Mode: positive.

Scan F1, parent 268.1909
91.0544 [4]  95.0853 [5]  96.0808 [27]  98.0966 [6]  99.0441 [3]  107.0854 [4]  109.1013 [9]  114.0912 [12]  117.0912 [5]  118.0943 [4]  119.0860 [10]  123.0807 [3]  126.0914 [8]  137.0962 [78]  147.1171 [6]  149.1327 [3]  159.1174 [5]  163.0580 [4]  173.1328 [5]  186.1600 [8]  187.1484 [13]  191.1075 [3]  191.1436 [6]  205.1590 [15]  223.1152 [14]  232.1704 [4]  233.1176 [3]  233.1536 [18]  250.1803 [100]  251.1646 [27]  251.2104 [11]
The ion is C15H26NO3+. Estimated probability 1.00. Elutes at 8.1 min.
Fragment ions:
95.0853 C7H11+
96.0808 C6H10N+
98.0966 C6H12N+
109.1013 C8H13+
114.0912 C6H12NO+
117.0912 C6H13O2+
119.0860 C9H11+
126.0914 C7H12NO+
137.0962 C9H13O+
147.1171 C11H15+
159.1174 C12H15+
173.1328 C13H17+ (C2H9NO3 lost)
187.1484 C14H19+ (CH7NO3 lost)
191.1436 C13H19O+ (C2H7NO2 lost)
205.1590 C14H21O+ (CH5NO2 lost)
233.1536 C15H21O2+ (H2O + NH3 lost)
250.1803 C15H24NO2+ (H2O lost)
251.1646 C15H23O3+ (NH3 lost)

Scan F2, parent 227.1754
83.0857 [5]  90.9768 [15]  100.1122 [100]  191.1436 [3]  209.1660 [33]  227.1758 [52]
The ion is C12H23N2O2+. Estimated probability 1.00. Elutes at 8.1 min.
Fragment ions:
83.0857 C6H11+
100.1122 C6H14N+
209.1660 C12H21N2O+ (H2O lost)
227.1758 C12H23N2O2+ precursor

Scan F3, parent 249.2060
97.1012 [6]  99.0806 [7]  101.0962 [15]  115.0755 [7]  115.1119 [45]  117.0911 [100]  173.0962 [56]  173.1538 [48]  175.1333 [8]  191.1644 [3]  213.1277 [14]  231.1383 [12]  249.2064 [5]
Ion C13H29O4+, likely [M+H]+ of C13H28O4; structure open. Likely class: Organooxygen compounds. Estimated probability 0.93. Elutes at 8.0 min.
Fragment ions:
97.1012 C7H13+
99.0806 C6H11O+
101.0962 C6H13O+
115.0755 C6H11O2+
115.1119 C7H15O+
117.0911 C6H13O2+
173.1538 C10H21O2+ (C3H8O2 lost)
175.1333 C9H19O3+ (C4H10O lost)
249.2064 C13H29O4+ precursor

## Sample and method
Source given for the study: environmental samples
Acquired on: Q Exactive
Study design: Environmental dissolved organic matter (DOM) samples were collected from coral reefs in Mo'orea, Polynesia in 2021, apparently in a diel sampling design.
Material: reef water dissolved organic matter
Setting: coral reef
Project: Moorea2021 Diel PearlJam Recharge
